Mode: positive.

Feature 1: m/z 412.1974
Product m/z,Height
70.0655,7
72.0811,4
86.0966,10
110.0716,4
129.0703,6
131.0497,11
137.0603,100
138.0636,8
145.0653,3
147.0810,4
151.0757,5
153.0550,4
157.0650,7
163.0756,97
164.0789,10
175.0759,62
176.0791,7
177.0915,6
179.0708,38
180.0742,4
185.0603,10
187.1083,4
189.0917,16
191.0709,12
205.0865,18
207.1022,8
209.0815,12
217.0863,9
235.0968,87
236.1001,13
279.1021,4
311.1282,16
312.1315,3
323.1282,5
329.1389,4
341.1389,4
Likely formula C20H26O8 ([M+NH4]+, ion C20H30NO8+). RT 2.0 min.
Fragment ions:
  m/z 129.0703 C10H9+
  m/z 131.0497 C9H7O+
  m/z 137.0603 C8H9O2+
  m/z 151.0757 C9H11O2+
  m/z 153.0550 C8H9O3+
  m/z 157.0650 C11H9O+
  m/z 163.0756 C10H11O2+
  m/z 175.0759 C11H11O2+
  m/z 177.0915 C11H13O2+
  m/z 179.0708 C10H11O3+
  m/z 185.0603 C12H9O2+
  m/z 189.0917 C12H13O2+
  m/z 191.0709 C11H11O3+
  m/z 205.0865 C12H13O3+
  m/z 207.1022 C12H15O3+
  m/z 209.0815 C11H13O4+
  m/z 217.0863 C13H13O3+ loss of C7H17NO5
  m/z 235.0968 C13H15O4+ loss of C7H15NO4
  m/z 279.1021 C18H15O3+ loss of C2H15NO5
  m/z 311.1282 C19H19O4+ loss of CH11NO4
  m/z 323.1282 C20H19O4+ loss of H11NO4
  m/z 329.1389 C19H21O5+ loss of CH9NO3
  m/z 341.1389 C20H21O5+ loss of H9NO3

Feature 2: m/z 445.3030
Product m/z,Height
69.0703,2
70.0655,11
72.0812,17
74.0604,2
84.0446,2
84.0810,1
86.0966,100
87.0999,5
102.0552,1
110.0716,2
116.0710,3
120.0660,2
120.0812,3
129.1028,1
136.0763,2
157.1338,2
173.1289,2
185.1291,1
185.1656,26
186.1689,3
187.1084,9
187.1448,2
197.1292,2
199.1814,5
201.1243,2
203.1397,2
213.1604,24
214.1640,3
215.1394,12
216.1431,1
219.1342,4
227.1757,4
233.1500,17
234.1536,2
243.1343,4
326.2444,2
Likely formula C21H40N4O6 ([M+H]+, ion C21H41N4O6+). RT 2.0 min.
Fragment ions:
  m/z 70.0655 C4H8N+
  m/z 72.0812 C4H10N+
  m/z 86.0966 C5H12N+
  m/z 185.1656 C10H21N2O+
  m/z 187.1084 C8H15N2O3+
  m/z 199.1814 C11H23N2O+
  m/z 213.1604 C11H21N2O2+
  m/z 215.1394 C10H19N2O3+
  m/z 227.1757 C12H23N2O2+
  m/z 233.1500 C10H21N2O4+

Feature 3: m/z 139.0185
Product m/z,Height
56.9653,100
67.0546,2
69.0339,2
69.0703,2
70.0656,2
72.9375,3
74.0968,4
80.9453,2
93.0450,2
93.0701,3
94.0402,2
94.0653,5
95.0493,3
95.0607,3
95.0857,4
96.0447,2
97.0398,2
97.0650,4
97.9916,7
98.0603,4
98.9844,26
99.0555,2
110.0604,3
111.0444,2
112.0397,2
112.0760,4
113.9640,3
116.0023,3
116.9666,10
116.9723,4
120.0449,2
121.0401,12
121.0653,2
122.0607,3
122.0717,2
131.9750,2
No annotation. RT 2.1 min.

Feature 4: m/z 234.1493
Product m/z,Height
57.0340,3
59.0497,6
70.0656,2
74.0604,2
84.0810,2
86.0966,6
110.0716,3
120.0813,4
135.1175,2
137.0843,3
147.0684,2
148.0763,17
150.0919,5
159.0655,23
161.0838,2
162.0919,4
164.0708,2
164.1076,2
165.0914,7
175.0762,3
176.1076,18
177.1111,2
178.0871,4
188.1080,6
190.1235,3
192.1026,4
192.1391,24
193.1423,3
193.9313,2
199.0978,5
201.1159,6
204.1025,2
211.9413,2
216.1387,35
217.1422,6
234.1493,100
The ion is C14H20NO2+. RT 2.1 min.
Fragment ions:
  m/z 57.0340 C3H5O+ loss of C11H15NO
  m/z 59.0497 C3H7O+ loss of C11H13NO
  m/z 70.0656 C4H8N+ loss of C10H12O2
  m/z 74.0604 C3H8NO+ loss of C11H12O
  m/z 84.0810 C5H10N+ loss of C9H10O2
  m/z 86.0966 C5H12N+ loss of C9H8O2
  m/z 120.0813 C8H10N+ loss of C6H10O2
  m/z 135.1175 C10H15+ loss of C4H5NO2
  m/z 148.0763 C9H10NO+ loss of C5H10O
  m/z 150.0919 C9H12NO+ loss of C5H8O
  m/z 162.0919 C10H12NO+ loss of C4H8O
  m/z 164.0708 C9H10NO2+ loss of C5H10
  m/z 164.1076 C10H14NO+ loss of C4H6O
  m/z 165.0914 C10H13O2+ loss of C4H7N
  m/z 175.0762 C11H11O2+ loss of C3H9N
  m/z 176.1076 C11H14NO+ loss of C3H6O
  m/z 178.0871 C10H12NO2+ loss of C4H8
  m/z 188.1080 C12H14NO+ loss of C2H6O
  m/z 190.1235 C12H16NO+ loss of C2H4O
  m/z 192.1026 C11H14NO2+ loss of C3H6
  m/z 192.1391 C12H18NO+ loss of C2H2O
  m/z 201.1159 C13H15NO+•
  m/z 204.1025 C12H14NO2+ loss of C2H6
  m/z 216.1387 C14H18NO+ loss of H2O
  m/z 234.1493 C14H20NO2+ (precursor)

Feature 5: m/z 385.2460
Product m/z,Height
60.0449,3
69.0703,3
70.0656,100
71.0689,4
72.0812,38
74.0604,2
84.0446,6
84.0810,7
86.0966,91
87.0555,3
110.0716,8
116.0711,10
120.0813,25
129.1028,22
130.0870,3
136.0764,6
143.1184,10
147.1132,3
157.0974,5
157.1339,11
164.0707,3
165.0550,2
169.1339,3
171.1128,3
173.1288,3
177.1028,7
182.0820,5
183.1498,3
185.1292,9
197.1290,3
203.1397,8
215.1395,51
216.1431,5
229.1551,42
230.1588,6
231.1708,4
Likely formula C18H32N4O5 ([M+H]+, ion C18H33N4O5+). Likely class: Polypeptides. RT 2.1 min.
Fragment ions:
  m/z 70.0656 C4H8N+
  m/z 72.0812 C4H10N+
  m/z 84.0446 C4H6NO+
  m/z 84.0810 C5H10N+
  m/z 86.0966 C5H12N+
  m/z 110.0716 C5H8N3+
  m/z 116.0711 C5H10NO2+
  m/z 120.0813 C8H10N+
  m/z 129.1028 C6H13N2O+
  m/z 136.0764 C8H10NO+
  m/z 143.1184 C7H15N2O+
  m/z 157.0974 C7H13N2O2+
  m/z 157.1339 C8H17N2O+
  m/z 177.1028 C10H13N2O+
  m/z 182.0820 C9H12NO3+
  m/z 185.1292 C9H17N2O2+
  m/z 203.1397 C9H19N2O3+ loss of C9H14N2O2
  m/z 215.1395 C10H19N2O3+ loss of C8H14N2O2
  m/z 229.1551 C11H21N2O3+ loss of C7H12N2O2

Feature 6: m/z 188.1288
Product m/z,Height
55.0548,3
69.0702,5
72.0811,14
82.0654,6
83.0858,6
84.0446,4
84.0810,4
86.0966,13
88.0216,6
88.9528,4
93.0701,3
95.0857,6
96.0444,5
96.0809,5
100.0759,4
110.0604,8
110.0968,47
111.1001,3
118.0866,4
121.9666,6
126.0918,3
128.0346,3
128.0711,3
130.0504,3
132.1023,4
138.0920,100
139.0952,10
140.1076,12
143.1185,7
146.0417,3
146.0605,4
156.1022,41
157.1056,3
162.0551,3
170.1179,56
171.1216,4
Likely formula C9H17NO3 ([M+H]+, ion C9H18NO3+). RT 2.1 min.
Fragment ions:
  m/z 69.0702 C5H9+ loss of C4H9NO3
  m/z 72.0811 C4H10N+ loss of C5H8O3
  m/z 82.0654 C5H8N+ loss of C4H10O3
  m/z 83.0858 C6H11+ loss of C3H7NO3
  m/z 84.0810 C5H10N+ loss of C4H8O3
  m/z 86.0966 C5H12N+ loss of C4H6O3
  m/z 95.0857 C7H11+ loss of C2H7NO3
  m/z 96.0444 C5H6NO+ loss of C4H12O2
  m/z 96.0809 C6H10N+ loss of C3H8O3
  m/z 110.0604 C6H8NO+ loss of C3H10O2
  m/z 110.0968 C7H12N+ loss of C2H6O3
  m/z 118.0866 C5H12NO2+ loss of C4H6O
  m/z 132.1023 C6H14NO2+ loss of C3H4O
  m/z 138.0920 C8H12NO+ loss of CH6O2
  m/z 140.1076 C8H14NO+ loss of CH4O2
  m/z 156.1022 C8H14NO2+ loss of CH4O
  m/z 170.1179 C9H16NO2+ loss of H2O

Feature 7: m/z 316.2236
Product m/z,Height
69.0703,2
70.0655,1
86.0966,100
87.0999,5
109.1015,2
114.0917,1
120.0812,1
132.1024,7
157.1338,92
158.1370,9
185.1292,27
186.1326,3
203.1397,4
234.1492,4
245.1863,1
Likely formula C15H29N3O4 ([M+H]+, ion C15H30N3O4+). RT 2.2 min.
Fragment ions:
  m/z 86.0966 C5H12N+
  m/z 132.1024 C6H14NO2+ loss of C9H16N2O2
  m/z 157.1338 C8H17N2O+ loss of C7H13NO3
  m/z 185.1292 C9H17N2O2+ loss of C6H13NO2
  m/z 234.1492 C14H20NO2+ loss of CH10N2O2
Structure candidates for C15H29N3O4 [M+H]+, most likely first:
  Ala-Ile-Ile, CCC(C)C(NC(=O)C(NC(=O)C(C)N)C(C)CC)C(=O)O (0.08)
  Ala-Ile-Leu, CCC(C)C(NC(=O)C(C)N)C(=O)NC(CC(C)C)C(=O)O (0.06)
  Ala-Leu-Ile, CCC(C)C(NC(=O)C(CC(C)C)NC(=O)C(C)N)C(=O)O (0.05)
  Ala-Leu-Leu, CC(C)CC(NC(=O)C(CC(C)C)NC(=O)C(C)N)C(=O)O (0.03)
  not listed (0.78)

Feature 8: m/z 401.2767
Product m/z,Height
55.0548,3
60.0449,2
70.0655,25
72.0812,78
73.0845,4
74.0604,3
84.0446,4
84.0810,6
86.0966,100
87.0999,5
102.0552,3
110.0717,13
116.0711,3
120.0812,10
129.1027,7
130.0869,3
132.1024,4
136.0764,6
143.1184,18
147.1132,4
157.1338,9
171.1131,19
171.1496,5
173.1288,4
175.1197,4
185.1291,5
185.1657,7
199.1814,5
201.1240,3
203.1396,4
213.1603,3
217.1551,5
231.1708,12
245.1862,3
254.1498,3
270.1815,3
Likely formula C19H36N4O5 ([M+H]+, ion C19H37N4O5+). Likely class: Polypeptides. RT 2.2 min.
Fragment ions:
  m/z 70.0655 C4H8N+
  m/z 72.0812 C4H10N+
  m/z 84.0810 C5H10N+
  m/z 86.0966 C5H12N+
  m/z 110.0717 C5H8N3+
  m/z 120.0812 C8H10N+
  m/z 129.1027 C6H13N2O+
  m/z 136.0764 C8H10NO+
  m/z 143.1184 C7H15N2O+
  m/z 147.1132 C6H15N2O2+
  m/z 157.1338 C8H17N2O+
  m/z 171.1131 C8H15N2O2+
  m/z 171.1496 C9H19N2O+
  m/z 175.1197 C6H15N4O2+
  m/z 185.1291 C9H17N2O2+
  m/z 185.1657 C10H21N2O+
  m/z 199.1814 C11H23N2O+
  m/z 217.1551 C10H21N2O3+ loss of C9H16N2O2
  m/z 231.1708 C11H23N2O3+ loss of C8H14N2O2

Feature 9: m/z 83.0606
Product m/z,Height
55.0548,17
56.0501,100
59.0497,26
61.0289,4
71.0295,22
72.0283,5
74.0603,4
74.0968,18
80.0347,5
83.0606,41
Likely formula C4H6N2 ([M+H]+, ion C4H7N2+). RT 2.2 min.
Fragment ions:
  m/z 56.0501 C3H6N+ loss of HCN
  m/z 83.0606 C4H7N2+ (precursor)
Structure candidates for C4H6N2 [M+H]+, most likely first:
  Fomepizole, Cc1cn[nH]c1 (0.31)
  4-methylimidazole, Cc1cnc[nH]1 (0.06)
  not listed (0.63)

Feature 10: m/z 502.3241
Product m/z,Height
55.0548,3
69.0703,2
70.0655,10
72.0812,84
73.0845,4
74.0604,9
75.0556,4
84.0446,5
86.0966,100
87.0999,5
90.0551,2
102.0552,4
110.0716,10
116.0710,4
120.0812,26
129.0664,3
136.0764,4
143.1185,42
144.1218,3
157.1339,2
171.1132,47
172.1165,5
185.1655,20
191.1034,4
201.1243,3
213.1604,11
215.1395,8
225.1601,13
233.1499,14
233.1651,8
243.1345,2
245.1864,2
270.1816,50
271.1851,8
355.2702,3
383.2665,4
Likely formula C23H43N5O7 ([M+H]+, ion C23H44N5O7+). Likely class: Carboxylic acids and derivatives. RT 2.2 min.
Fragment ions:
  m/z 70.0655 C4H8N+
  m/z 72.0812 C4H10N+
  m/z 74.0604 C3H8NO+
  m/z 84.0446 C4H6NO+
  m/z 86.0966 C5H12N+
  m/z 110.0716 C5H8N3+
  m/z 120.0812 C8H10N+
  m/z 136.0764 C8H10NO+
  m/z 143.1185 C7H15N2O+
  m/z 171.1132 C8H15N2O2+
  m/z 185.1655 C10H21N2O+
  m/z 213.1604 C11H21N2O2+
  m/z 215.1395 C10H19N2O3+
  m/z 225.1601 C12H21N2O2+
  m/z 233.1499 C10H21N2O4+
  m/z 233.1651 C14H21N2O+
  m/z 270.1816 C13H24N3O3+

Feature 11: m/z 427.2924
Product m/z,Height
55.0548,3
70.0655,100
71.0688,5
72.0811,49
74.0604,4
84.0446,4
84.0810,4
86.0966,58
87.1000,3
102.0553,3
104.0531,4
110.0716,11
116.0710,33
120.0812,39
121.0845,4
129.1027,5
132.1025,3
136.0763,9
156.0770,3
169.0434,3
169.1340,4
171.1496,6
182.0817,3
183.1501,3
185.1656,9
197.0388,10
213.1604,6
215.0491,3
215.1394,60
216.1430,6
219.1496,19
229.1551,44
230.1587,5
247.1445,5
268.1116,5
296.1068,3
Likely formula C21H38N4O5 ([M+H]+, ion C21H39N4O5+). Likely class: Polypeptides. RT 2.3 min.
Fragment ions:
  m/z 70.0655 C4H8N+
  m/z 72.0811 C4H10N+
  m/z 74.0604 C3H8NO+
  m/z 84.0446 C4H6NO+
  m/z 84.0810 C5H10N+
  m/z 86.0966 C5H12N+
  m/z 110.0716 C5H8N3+
  m/z 116.0710 C5H10NO2+
  m/z 120.0812 C8H10N+
  m/z 129.1027 C6H13N2O+
  m/z 136.0763 C8H10NO+
  m/z 171.1496 C9H19N2O+
  m/z 185.1656 C10H21N2O+
  m/z 213.1604 C11H21N2O2+
  m/z 215.1394 C10H19N2O3+
  m/z 219.1496 C13H19N2O+
  m/z 229.1551 C11H21N2O3+ loss of C10H18N2O2

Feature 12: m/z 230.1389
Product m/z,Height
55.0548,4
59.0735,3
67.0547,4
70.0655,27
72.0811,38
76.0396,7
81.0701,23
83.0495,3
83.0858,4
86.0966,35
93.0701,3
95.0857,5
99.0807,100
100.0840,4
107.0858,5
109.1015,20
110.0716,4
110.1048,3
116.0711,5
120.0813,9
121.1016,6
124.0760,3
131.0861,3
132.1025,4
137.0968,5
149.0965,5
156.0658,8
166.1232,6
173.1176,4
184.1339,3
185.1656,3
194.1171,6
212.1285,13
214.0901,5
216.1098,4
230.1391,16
Likely formula C11H19NO4 ([M+H]+, ion C11H20NO4+). Likely class: Carboxylic acids and derivatives. RT 2.3 min.
Fragment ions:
  m/z 55.0548 C4H7+ loss of C7H13NO4
  m/z 67.0547 C5H7+ loss of C6H13NO4
  m/z 70.0655 C4H8N+ loss of C7H12O4
  m/z 72.0811 C4H10N+ loss of C7H10O4
  m/z 76.0396 C2H6NO2+ loss of C9H14O2
  m/z 81.0701 C6H9+ loss of C5H11NO4
  m/z 86.0966 C5H12N+ loss of C6H8O4
  m/z 95.0857 C7H11+ loss of C4H9NO4
  m/z 99.0807 C6H11O+ loss of C5H9NO3
  m/z 107.0858 C8H11+ loss of C3H9NO4
  m/z 109.1015 C8H13+ loss of C3H7NO4
  m/z 116.0711 C5H10NO2+ loss of C6H10O2
  m/z 120.0813 C8H10N+ loss of C3H10O4
  m/z 121.1016 C9H13+ loss of C2H7NO4
  m/z 132.1025 C6H14NO2+ loss of C5H6O2
  m/z 137.0968 C9H13O+ loss of C2H7NO3
  m/z 149.0965 C10H13O+ loss of CH7NO3
  m/z 156.0658 C7H10NO3+ loss of C4H10O
  m/z 166.1232 C10H16NO+ loss of CH2O2 + H2O
  m/z 173.1176 C9H17O3+ loss of C2H3NO
  m/z 194.1171 C11H16NO2+ loss of 2 H2O
  m/z 212.1285 C11H18NO3+ loss of H2O
  m/z 230.1391 C11H20NO4+ (precursor)

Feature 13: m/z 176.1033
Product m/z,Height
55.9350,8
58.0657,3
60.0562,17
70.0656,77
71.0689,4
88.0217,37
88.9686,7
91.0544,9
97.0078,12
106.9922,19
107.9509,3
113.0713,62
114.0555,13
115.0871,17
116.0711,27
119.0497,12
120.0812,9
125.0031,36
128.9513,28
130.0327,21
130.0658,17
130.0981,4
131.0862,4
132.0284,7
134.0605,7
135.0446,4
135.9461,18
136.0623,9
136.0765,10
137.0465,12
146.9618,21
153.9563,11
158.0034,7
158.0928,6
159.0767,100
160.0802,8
Likely formula C6H13N3O3 ([M+H]+, ion C6H14N3O3+). Likely class: Carboxylic acids and derivatives. RT 2.3 min.
Fragment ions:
  m/z 70.0656 C4H8N+ loss of C2H6N2O3
  m/z 113.0713 C5H9N2O+ loss of CH5NO2
  m/z 114.0555 C5H8NO2+ loss of CH6N2O
  m/z 115.0871 C5H11N2O+ loss of CH3NO2
  m/z 116.0711 C5H10NO2+ loss of CH4N2O
  m/z 158.0928 C6H12N3O2+ loss of H2O
  m/z 159.0767 C6H11N2O3+ loss of NH3
Structure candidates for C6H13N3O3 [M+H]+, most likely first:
  Citrulline, NC(=O)NCCCC(N)C(=O)O (0.38)
  5-Guanidino-2-hydroxypentanoic acid, N=C(N)NCCCC(O)C(=O)O (0.05)
  (4,5-diamino-5-oxopentyl)carbamic acid, NC(=O)C(N)CCCNC(=O)O (0.03)
  not listed (0.54)

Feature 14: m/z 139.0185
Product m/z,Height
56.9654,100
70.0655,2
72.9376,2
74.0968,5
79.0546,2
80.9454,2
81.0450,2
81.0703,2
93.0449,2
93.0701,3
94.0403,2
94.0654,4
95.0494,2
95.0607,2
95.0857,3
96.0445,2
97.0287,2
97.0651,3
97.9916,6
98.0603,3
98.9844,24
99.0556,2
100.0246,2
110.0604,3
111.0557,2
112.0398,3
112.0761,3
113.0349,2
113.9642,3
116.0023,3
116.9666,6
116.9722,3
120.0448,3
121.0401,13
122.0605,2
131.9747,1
No confident match or formula. RT 2.3 min.

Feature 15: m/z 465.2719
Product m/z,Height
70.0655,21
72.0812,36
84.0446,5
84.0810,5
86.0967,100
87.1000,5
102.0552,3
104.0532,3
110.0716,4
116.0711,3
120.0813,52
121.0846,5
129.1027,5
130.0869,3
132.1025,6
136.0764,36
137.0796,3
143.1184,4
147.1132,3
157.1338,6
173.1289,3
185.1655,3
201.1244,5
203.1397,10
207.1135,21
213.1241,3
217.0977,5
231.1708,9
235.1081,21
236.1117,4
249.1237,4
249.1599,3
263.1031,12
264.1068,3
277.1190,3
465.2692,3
Likely formula C23H36N4O6 ([M+H]+, ion C23H37N4O6+). RT 2.4 min.
Fragment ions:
  m/z 70.0655 C4H8N+
  m/z 72.0812 C4H10N+
  m/z 84.0446 C4H6NO+
  m/z 84.0810 C5H10N+
  m/z 86.0967 C5H12N+
  m/z 110.0716 C5H8N3+
  m/z 120.0813 C8H10N+
  m/z 129.1027 C6H13N2O+
  m/z 132.1025 C6H14NO2+
  m/z 136.0764 C8H10NO+
  m/z 143.1184 C7H15N2O+
  m/z 157.1338 C8H17N2O+
  m/z 201.1244 C9H17N2O3+
  m/z 203.1397 C9H19N2O3+
  m/z 207.1135 C11H15N2O2+
  m/z 217.0977 C12H13N2O2+
  m/z 231.1708 C11H23N2O3+
  m/z 235.1081 C12H15N2O3+
  m/z 263.1031 C13H15N2O4+
  m/z 465.2692 C23H37N4O6+ (precursor)

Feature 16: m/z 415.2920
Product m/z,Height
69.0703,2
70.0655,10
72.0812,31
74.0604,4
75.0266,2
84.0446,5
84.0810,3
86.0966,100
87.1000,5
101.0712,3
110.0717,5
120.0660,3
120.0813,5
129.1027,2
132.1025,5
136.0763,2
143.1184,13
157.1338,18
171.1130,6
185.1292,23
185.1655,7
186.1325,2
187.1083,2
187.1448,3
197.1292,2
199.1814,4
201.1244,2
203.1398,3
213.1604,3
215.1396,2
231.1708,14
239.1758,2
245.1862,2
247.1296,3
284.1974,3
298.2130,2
Likely formula C20H38N4O5 ([M+H]+, ion C20H39N4O5+). Likely class: Polypeptides. RT 2.4 min.
Fragment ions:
  m/z 70.0655 C4H8N+
  m/z 72.0812 C4H10N+
  m/z 74.0604 C3H8NO+
  m/z 84.0446 C4H6NO+
  m/z 86.0966 C5H12N+
  m/z 110.0717 C5H8N3+
  m/z 120.0813 C8H10N+
  m/z 132.1025 C6H14NO2+
  m/z 143.1184 C7H15N2O+
  m/z 157.1338 C8H17N2O+
  m/z 171.1130 C8H15N2O2+
  m/z 185.1292 C9H17N2O2+
  m/z 185.1655 C10H21N2O+
  m/z 199.1814 C11H23N2O+
  m/z 231.1708 C11H23N2O3+ loss of C9H16N2O2
Structure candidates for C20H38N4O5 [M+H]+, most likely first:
  CCC(C)C(NC(=O)C(NC(=O)C(NC(=O)C(C)N)C(C)CC)C(C)C)C(=O)O (in silico) (0.07)
  CCC(C)C(NC(=O)C(C)N)C(=O)NC(C(=O)NC(CC(C)C)C(=O)O)C(C)C (in silico) (0.03)
  not listed (0.90)

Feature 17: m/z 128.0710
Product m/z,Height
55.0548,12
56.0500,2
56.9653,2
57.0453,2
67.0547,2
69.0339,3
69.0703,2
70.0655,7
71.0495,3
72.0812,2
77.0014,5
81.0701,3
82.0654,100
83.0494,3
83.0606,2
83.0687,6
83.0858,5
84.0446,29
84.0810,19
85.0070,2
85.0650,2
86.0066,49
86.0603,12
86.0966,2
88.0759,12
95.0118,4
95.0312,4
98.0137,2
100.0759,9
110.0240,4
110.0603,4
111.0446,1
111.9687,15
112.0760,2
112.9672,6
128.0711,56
The ion is C6H10NO2+. Likely class: Carboxylic acids and derivatives. RT 2.4 min.
Fragment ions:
  m/z 55.0548 C4H7+ loss of C2H3NO2
  m/z 70.0655 C4H8N+ loss of C2H2O2
  m/z 82.0654 C5H8N+ loss of CH2O2
  m/z 84.0446 C4H6NO+ loss of C2H4O
  m/z 84.0810 C5H10N+ loss of CO2
  m/z 86.0603 C4H8NO+ loss of C2H2O
  m/z 100.0759 C5H10NO+ loss of CO
  m/z 110.0603 C6H8NO+ loss of H2O
  m/z 128.0711 C6H10NO2+ (precursor)
Structure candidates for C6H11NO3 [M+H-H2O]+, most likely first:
  Allysine, NC(CCCC=O)C(=O)O (0.07)
  5-oxo-norleucine, CC(=O)CCC(N)C(=O)O (0.04)
  4-amino-5-oxohexanoic acid, CC(=O)C(N)CCC(=O)O (0.04)
  not listed (0.85)

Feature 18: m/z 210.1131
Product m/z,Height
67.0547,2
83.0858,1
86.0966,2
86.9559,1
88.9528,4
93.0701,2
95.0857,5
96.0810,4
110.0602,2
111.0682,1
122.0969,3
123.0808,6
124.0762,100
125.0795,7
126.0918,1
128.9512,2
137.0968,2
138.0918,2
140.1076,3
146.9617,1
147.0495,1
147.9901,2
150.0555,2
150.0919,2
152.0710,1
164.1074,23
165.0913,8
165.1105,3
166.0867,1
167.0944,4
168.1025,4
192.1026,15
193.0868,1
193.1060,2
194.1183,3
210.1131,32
Likely formula C11H15NO3 ([M+H]+, ion C11H16NO3+). RT 2.5 min.
Fragment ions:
  m/z 95.0857 C7H11+ loss of C4H5NO3
  m/z 123.0808 C8H11O+ loss of C3H5NO2
  m/z 124.0762 C7H10NO+ loss of C4H6O2
  m/z 164.1074 C10H14NO+ loss of CH2O2
  m/z 165.0913 C10H13O2+ loss of CH3NO
  m/z 192.1026 C11H14NO2+ loss of H2O
  m/z 210.1131 C11H16NO3+ (precursor)

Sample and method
Organism: Mus musculus
Acquired on: Q Exactive
Run details: material: feces
Study: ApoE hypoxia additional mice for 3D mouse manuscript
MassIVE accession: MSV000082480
